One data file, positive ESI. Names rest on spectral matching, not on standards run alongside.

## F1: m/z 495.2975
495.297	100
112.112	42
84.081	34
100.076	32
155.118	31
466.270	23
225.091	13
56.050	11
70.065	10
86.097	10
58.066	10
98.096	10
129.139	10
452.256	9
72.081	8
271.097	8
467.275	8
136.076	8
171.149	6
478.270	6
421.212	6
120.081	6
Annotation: C28H39N4O4+; most likely C28H38N4O4 as [M+H]+. No structure assigned. (p = 0.90). RT 142 s.
Structure candidates for C28H38N4O4 [M+H]+, most likely first: O=C1CC2NCCCNCCCCN(CCCN1)C(=O)CCc1ccc(O)c(c1)Oc1ccc2cc1 (in silico) 0.13; O=C1CC(c2ccc(O)cc2)NCCCNCCCCN(C(=O)C=Cc2ccc(O)cc2)CCCN1 0.03; none of these 0.84
Peaks: 56.050 C3H6N+; 58.066 C3H8N+; 70.065 C4H8N+; 72.081 C4H10N+; 84.081 C5H10N+; 86.097 C5H12N+; 98.096 C6H12N+; 100.076 C5H10NO+; 112.112 C7H14N+; 120.081 C8H10N+; 129.139 C7H17N2+; 136.076 C8H10NO+; 155.118 C8H15N2O+; 171.149 C9H19N2O+; 225.091 C15H13O2+; 271.097 C16H15O4+; 421.212 C25H29N2O4+ (C3H10N2 lost); 452.256 C26H34N3O4+ (C2H5N lost); 466.270 C27H36N3O4+ (CH3N lost); 478.270 C28H36N3O4+ (NH3 lost); 495.297 C28H39N4O4+ precursor

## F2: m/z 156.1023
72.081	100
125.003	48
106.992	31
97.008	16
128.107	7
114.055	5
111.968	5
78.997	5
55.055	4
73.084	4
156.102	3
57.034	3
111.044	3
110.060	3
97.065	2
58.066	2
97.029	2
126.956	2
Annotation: The ion is C8H14NO2+. (p = 1.00). RT 121 s.
Structure candidates for C8H15NO3 [M+H-H2O]+, most likely first: 3-methyl-2-(propanoylamino)butanoic acid, CCC(=O)NC(C(=O)O)C(C)C 0.18; none of these 0.82
Peaks: 72.081 C4H10N+ (C4H4O2 lost); 114.055 C5H8NO2+ (C3H6 lost); 128.107 C7H14NO+ (CO lost); 156.102 C8H14NO2+ precursor

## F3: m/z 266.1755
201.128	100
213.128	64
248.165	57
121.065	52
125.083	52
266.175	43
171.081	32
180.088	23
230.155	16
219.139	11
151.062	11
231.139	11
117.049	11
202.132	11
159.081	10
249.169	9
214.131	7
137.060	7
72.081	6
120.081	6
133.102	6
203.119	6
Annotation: The ion is C15H24NO3+. (p = 1.00). RT 141 s.
Peaks: 72.081 C4H10N+ (C11H14O3 lost); 120.081 C8H10N+ (C7H14O3 lost); 121.065 C8H9O+ (C7H15NO2 lost); 133.102 C10H13+ (C5H11NO3 lost); 137.060 C8H9O2+ (C7H15NO lost); 151.062 C8H9NO2+•; 171.081 C12H11O+ (C3H13NO2 lost); 201.128 C14H17O+ (CH7NO2 lost); 213.128 C15H17O+ (2 H2O + NH3 lost); 219.139 C14H19O2+ (CH5NO lost); 230.155 C15H20NO+ (2 H2O lost); 231.139 C15H19O2+ (H2O + NH3 lost); 248.165 C15H22NO2+ (H2O lost); 266.175 C15H24NO3+ precursor

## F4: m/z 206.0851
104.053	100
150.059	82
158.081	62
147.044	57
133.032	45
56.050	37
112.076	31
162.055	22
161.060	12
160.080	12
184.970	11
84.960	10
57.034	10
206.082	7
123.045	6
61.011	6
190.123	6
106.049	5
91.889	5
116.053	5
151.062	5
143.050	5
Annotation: Level 3: C8H15NO3S | [M+H]+ | CSCCC(NC(=O)CC)C(=O)O or isomer. RT 125 s.
Peaks: 56.050 C3H6N+ (C5H10O3S lost); 57.034 C3H5O+ (C5H11NO2S lost); 61.011 C2H5S+ (C6H11NO3 lost); 104.053 C4H10NS+ (C4H6O3 lost); 112.076 C6H10NO+ (C2H6O2S lost); 133.032 C5H9O2S+ (C3H7NO lost); 150.059 C5H12NO2S+ (C3H4O lost); 158.081 C7H12NO3+ (CH4S lost); 160.080 C7H14NOS+ (CH2O2 lost)

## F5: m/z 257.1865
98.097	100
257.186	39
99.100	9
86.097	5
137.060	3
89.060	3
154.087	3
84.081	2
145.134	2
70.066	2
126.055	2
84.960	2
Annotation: C13H25N2O3+; most likely C13H24N2O3 as [M+H]+. No structure assigned. Likely class: Carboxylic acids and derivatives. (p = 0.97). RT 118 s.
Peaks: 86.097 C5H12N+ (C8H13NO3 lost); 98.097 C6H12N+ (C7H13NO3 lost); 257.186 C13H25N2O3+ precursor

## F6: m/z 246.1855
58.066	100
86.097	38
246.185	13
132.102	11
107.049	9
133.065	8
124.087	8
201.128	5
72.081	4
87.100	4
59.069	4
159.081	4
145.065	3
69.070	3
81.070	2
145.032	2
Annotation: The ion is C16H24NO+. Likely class: Organooxygen compounds. (p = 1.00). RT 149 s.
Peaks: 58.066 C3H8N+ (C13H16O lost); 72.081 C4H10N+ (C12H14O lost); 86.097 C5H12N+ (C11H12O lost); 107.049 C7H7O+ (C9H17N lost); 133.065 C9H9O+ (C7H15N lost); 201.128 C14H17O+ (C2H7N lost); 246.185 C16H24NO+ precursor

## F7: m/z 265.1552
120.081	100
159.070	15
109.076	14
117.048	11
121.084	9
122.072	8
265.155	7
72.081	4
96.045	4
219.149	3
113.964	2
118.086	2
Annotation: C14H21N2O3+; most likely C14H20N2O3 as [M+H]+. No structure assigned. (p = 0.95). RT 88 s.
Structure candidates for C14H20N2O3 [M+H]+, most likely first: Phenylalanylvaline, CC(C)C(NC(=O)C(N)Cc1ccccc1)C(=O)O 0.09; CC(C)C(NC(=O)CNCc1ccccc1)C(=O)O 0.05; none of these 0.86
Peaks: 72.081 C4H10N+ (C10H11NO3 lost); 109.076 C6H9N2+ (C8H12O3 lost); 120.081 C8H10N+ (C6H11NO3 lost); 265.155 C14H21N2O3+ precursor

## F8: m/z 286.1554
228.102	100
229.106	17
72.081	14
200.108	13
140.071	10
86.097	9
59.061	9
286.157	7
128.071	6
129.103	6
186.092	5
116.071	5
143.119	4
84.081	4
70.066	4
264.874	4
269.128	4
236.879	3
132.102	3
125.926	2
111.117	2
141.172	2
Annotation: C16H20N3O2+; most likely C16H19N3O2 as [M+H]+. No structure assigned. (p = 0.76). RT 134 s.
Peaks: 59.061 C2H7N2+; 70.066 C4H8N+; 72.081 C4H10N+; 84.081 C5H10N+; 86.097 C5H12N+; 116.071 C5H10NO2+ (C11H10N2 lost); 128.071 C6H10NO2+ (C10H10N2 lost); 129.103 C6H13N2O+ (C10H7NO lost); 140.071 C7H10NO2+ (C9H10N2 lost); 143.119 C7H15N2O+ (C9H5NO lost); 186.092 C12H12NO+ (C4H8N2O lost); 200.108 C13H14NO+ (C3H6N2O lost); 228.102 C14H14NO2+ (C2H6N2 lost); 286.157 C16H20N3O2+ precursor

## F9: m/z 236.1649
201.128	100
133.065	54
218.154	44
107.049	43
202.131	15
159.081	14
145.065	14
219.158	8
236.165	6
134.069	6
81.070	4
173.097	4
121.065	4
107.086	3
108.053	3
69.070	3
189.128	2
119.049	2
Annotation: C14H21NO2, [M+H]+, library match (level 2). SMILES NCC(c1ccc(O)cc1)C1(O)CCCCC1. Compound class: Organic oxygen compounds / Organooxygen compounds. RT 142 s.
Peaks: 69.070 C5H9+ (C9H13NO2 lost); 81.070 C6H9+ (C8H13NO2 lost); 107.049 C7H7O+ (C7H15NO lost); 107.086 C8H11+ (C6H11NO2 lost); 119.049 C8H7O+ (C6H15NO lost); 121.065 C8H9O+ (C6H13NO lost); 133.065 C9H9O+ (C5H13NO lost); 159.081 C11H11O+ (C3H11NO lost); 173.097 C12H13O+ (C2H9NO lost); 189.128 C13H17O+ (CH5NO lost); 201.128 C14H17O+ (H2O + NH3 lost); 218.154 C14H20NO+ (H2O lost); 236.165 C14H22NO2+ precursor

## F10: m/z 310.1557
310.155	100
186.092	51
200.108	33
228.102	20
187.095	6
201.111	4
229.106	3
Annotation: C18H20N3O2+; most likely C18H19N3O2 as [M+H]+. No structure assigned. Likely class: Indoles and derivatives. (p = 0.92). RT 154 s.
Structure candidates for C18H19N3O2 [M+H]+, most likely first: Cc1nccn1CC1CCc2c(c3cccc(O)c3n2C)C1=O 0.27; Cc1nccn1CC1CCc2c(c3ccc(O)cc3n2C)C1=O 0.13; Cc1nccn1CC1CCc2c(c3cc(O)ccc3n2C)C1=O 0.10; none of these 0.50
Peaks: 186.092 C12H12NO+ (C6H8N2O lost); 200.108 C13H14NO+ (C5H6N2O lost); 228.102 C14H14NO2+ (C4H6N2 lost); 310.155 C18H20N3O2+ precursor

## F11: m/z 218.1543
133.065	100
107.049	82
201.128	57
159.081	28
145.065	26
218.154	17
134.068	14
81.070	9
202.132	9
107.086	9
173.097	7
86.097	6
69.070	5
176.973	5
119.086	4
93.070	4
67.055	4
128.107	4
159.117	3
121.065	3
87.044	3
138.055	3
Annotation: The ion is C14H20NO+. (p = 0.99) Possibly an in-source product of F9. RT 143 s.
Peaks: 69.070 C5H9+ (C9H11NO lost); 81.070 C6H9+ (C8H11NO lost); 86.097 C5H12N+ (C9H8O lost); 93.070 C7H9+ (C7H11NO lost); 107.049 C7H7O+ (C7H13N lost); 107.086 C8H11+ (C6H9NO lost); 119.086 C9H11+ (C5H9NO lost); 133.065 C9H9O+ (C5H11N lost); 145.065 C10H9O+ (C4H11N lost); 159.081 C11H11O+ (C3H9N lost); 173.097 C12H13O+ (C2H7N lost); 201.128 C14H17O+ (NH3 lost); 218.154 C14H20NO+ precursor

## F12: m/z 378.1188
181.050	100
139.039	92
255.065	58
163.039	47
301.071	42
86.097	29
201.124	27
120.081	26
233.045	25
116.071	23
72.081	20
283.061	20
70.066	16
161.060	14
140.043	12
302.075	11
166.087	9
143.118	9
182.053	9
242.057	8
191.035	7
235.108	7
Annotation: The ion is C18H20NO8+. (p = 0.98). RT 137 s.
Peaks: 139.039 C7H7O3+; 161.060 C10H9O2+; 163.039 C9H7O3+; 166.087 C9H12NO2+; 181.050 C9H9O4+ (C9H11NO4 lost); 191.035 C10H7O4+ (C8H13NO4 lost); 233.045 C12H9O5+ (C6H11NO3 lost); 255.065 C15H11O4+ (C3H9NO4 lost); 283.061 C16H11O5+ (C2H9NO3 lost); 301.071 C16H13O6+ (C2H7NO2 lost)

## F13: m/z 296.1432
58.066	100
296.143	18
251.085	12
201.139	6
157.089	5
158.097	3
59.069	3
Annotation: sumatriptan, C14H21N3O2S, [M+H]+, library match (level 2). SMILES CNS(=O)(=O)Cc1ccc2[nH]cc(CCN(C)C)c2c1. RT 104 s.
Peaks: 58.066 C3H8N+ dimethyliminium; 158.097 C11H12N+ (C3H10N2O2S lost); 201.139 C13H17N2+ from *Cc1ccc2[nH]cc(CCN(C)C)c2c1; 251.085 C12H15N2O2S+ (C2H7N lost); 296.143 C14H22N3O2S+ precursor

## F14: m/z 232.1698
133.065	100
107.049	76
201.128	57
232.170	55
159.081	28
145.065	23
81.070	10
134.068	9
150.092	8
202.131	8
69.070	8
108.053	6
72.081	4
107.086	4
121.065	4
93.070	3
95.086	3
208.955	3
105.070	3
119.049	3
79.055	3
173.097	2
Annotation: The ion is C15H22NO+. (p = 1.00). RT 145 s.
Peaks: 69.070 C5H9+ (C10H13NO lost); 72.081 C4H10N+ (C11H12O lost); 81.070 C6H9+ (C9H13NO lost); 107.049 C7H7O+ (C8H15N lost); 107.086 C8H11+ (C7H11NO lost); 121.065 C8H9O+ (C7H13N lost); 133.065 C9H9O+ (C6H13N lost); 145.065 C10H9O+ (C5H13N lost); 150.092 C9H12NO+ (C6H10 lost); 159.081 C11H11O+ (C4H11N lost); 201.128 C14H17O+ (CH5N lost); 232.170 C15H22NO+ precursor

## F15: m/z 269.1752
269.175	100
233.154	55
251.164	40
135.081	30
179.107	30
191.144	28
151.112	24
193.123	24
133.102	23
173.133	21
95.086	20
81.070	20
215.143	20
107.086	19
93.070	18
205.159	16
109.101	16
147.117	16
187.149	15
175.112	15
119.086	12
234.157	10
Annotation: The ion is C15H25O4+. (p = 1.00). RT 140 s.
Peaks: 81.070 C6H9+ (C9H16O4 lost); 93.070 C7H9+ (C8H16O4 lost); 95.086 C7H11+ (C8H14O4 lost); 107.086 C8H11+ (C7H14O4 lost); 109.101 C8H13+ (C7H12O4 lost); 119.086 C9H11+ (C6H14O4 lost); 133.102 C10H13+ (C5H12O4 lost); 135.081 C9H11O+ (C6H14O3 lost); 147.117 C11H15+ (C4H10O4 lost); 151.112 C10H15O+ (C5H10O3 lost); 173.133 C13H17+ (C2H8O4 lost); 175.112 C12H15O+ (C3H10O3 lost); 179.107 C11H15O2+ (C4H10O2 lost); 187.149 C14H19+ (CH6O4 lost); 191.144 C13H19O+ (C2H6O3 lost); 193.123 C12H17O2+ (C3H8O2 lost); 205.159 C14H21O+ (CH2O2 + H2O lost); 215.143 C15H19O+ (3 H2O lost); 233.154 C15H21O2+ (2 H2O lost); 251.164 C15H23O3+ (H2O lost); 269.175 C15H25O4+ precursor

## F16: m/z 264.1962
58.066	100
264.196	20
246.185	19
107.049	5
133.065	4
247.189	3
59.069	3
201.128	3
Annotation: C16H25NO2, seen as [M+H]+. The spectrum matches Desvenlafaxine, CN(C)CC(c1ccc(O)cc1)C1(O)CCCCC1 (MSI level 2). RT 149 s.
Peaks: 58.066 C3H8N+ dimethyliminium; 107.049 C7H7O+ (C9H19NO lost); 133.065 C9H9O+ (C7H17NO lost); 201.128 C14H17O+ (C2H9NO lost); 246.185 C16H24NO+ (H2O lost); 264.196 C16H26NO2+ precursor

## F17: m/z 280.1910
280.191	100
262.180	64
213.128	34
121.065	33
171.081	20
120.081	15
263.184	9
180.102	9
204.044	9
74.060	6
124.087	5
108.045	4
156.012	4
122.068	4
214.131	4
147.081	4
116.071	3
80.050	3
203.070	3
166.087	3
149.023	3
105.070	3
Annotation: C16H26NO3+; most likely C16H25NO3 as [M+H]+. No structure assigned. (p = 0.71). RT 146 s.
Structure candidates for C16H25NO3 [M+H]+, most likely first: CNCC(c1ccc(OC)cc1)C1(O)CCC(O)CC1 (in silico) 0.13; none of these 0.87
Peaks: 74.060 C3H8NO+; 80.050 C5H6N+; 105.070 C8H9+ (C8H17NO3 lost); 108.045 C6H6NO+ (C10H20O2 lost); 116.071 C5H10NO2+ (C11H16O lost); 120.081 C8H10N+ (C8H16O3 lost); 121.065 C8H9O+ (C8H17NO2 lost); 147.081 C10H11O+ (C6H15NO2 lost); 149.023 C8H5O3+ (C8H21N lost); 166.087 C9H12NO2+ (C7H14O lost); 180.102 C10H14NO2+ (C6H12O lost); 213.128 C15H17O+ (CH9NO2 lost); 262.180 C16H24NO2+ (H2O lost); 280.191 C16H26NO3+ precursor

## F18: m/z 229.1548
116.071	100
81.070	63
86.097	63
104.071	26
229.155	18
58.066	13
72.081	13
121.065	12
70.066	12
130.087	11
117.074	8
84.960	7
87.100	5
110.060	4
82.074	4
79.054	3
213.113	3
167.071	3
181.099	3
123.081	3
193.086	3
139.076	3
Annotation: The ion is C11H21N2O3+. Likely class: Carboxylic acids and derivatives. (p = 0.99). RT 81 s.
Structure candidates for C11H20N2O3 [M+H]+, most likely first: Leucylproline, CC(C)CC(N)C(=O)N1CCCC1C(=O)O 0.10; H-Ile-Pro-OH, CCC(C)C(N)C(=O)N1CCCC1C(=O)O 0.08; none of these 0.82
Peaks: 58.066 C3H8N+ (C8H13NO3 lost); 70.066 C4H8N+ (C7H13NO3 lost); 72.081 C4H10N+ (C7H11NO3 lost); 81.070 C6H9+ (C5H12N2O3 lost); 86.097 C5H12N+ (C6H9NO3 lost); 104.071 C4H10NO2+ (C7H11NO lost); 110.060 C6H8NO+ (C5H13NO2 lost); 116.071 C5H10NO2+ (C6H11NO lost); 121.065 C8H9O+ (C3H12N2O2 lost); 130.087 C6H12NO2+ (C5H9NO lost); 229.155 C11H21N2O3+ precursor

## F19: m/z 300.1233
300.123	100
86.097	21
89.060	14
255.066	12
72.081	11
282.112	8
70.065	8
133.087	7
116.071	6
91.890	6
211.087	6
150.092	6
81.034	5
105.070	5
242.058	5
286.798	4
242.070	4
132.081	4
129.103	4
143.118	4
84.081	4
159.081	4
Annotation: The ion is C17H18NO4+. (p = 0.94). RT 136 s.
Peaks: 70.065 C4H8N+; 72.081 C4H10N+; 81.034 C5H5O+; 84.081 C5H10N+; 86.097 C5H12N+; 105.070 C8H9+ (C9H9NO4 lost); 116.071 C5H10NO2+ (C12H8O2 lost); 132.081 C9H10N+ (C8H8O4 lost); 150.092 C9H12NO+ (C8H6O3 lost); 159.081 C11H11O+ (C6H7NO3 lost); 242.058 C14H10O4+•; 255.066 C15H11O4+ (C2H7N lost); 282.112 C17H16NO3+ (H2O lost); 300.123 C17H18NO4+ precursor

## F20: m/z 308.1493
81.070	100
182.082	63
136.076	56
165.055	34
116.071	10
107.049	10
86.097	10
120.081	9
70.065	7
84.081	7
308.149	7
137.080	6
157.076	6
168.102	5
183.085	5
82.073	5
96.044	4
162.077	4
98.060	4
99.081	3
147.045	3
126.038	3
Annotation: C16H22NO5+; most likely C16H21NO5 as [M+H]+. No structure assigned. (p = 0.97). RT 134 s.
Structure candidates for C16H21NO5 [M+H]+, most likely first: O=C(NC(Cc1ccc(O)cc1)C(=O)O)C1CCC(O)CC1 (in silico) 0.07; O=C(C=CCCCCO)NC(Cc1ccc(O)cc1)C(=O)O (in silico) 0.04; none of these 0.89
Peaks: 70.065 C4H8N+; 81.070 C6H9+; 84.081 C5H10N+; 86.097 C5H12N+; 96.044 C5H6NO+; 107.049 C7H7O+; 116.071 C5H10NO2+ (C11H12O3 lost); 120.081 C8H10N+ (C8H12O5 lost); 136.076 C8H10NO+ (C8H12O4 lost); 165.055 C9H9O3+ (C7H13NO2 lost); 168.102 C9H14NO2+ (C7H8O3 lost); 182.082 C9H12NO3+ (C7H10O2 lost); 308.149 C16H22NO5+ precursor

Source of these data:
Organism or sample type: Homo sapiens
MS platform: Q Exactive
Study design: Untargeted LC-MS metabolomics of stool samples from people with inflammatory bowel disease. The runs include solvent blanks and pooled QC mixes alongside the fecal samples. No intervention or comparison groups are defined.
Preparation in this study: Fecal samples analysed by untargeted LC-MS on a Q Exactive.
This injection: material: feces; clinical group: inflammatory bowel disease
Title: IBD Stool Samples Metabolomics
Keywords: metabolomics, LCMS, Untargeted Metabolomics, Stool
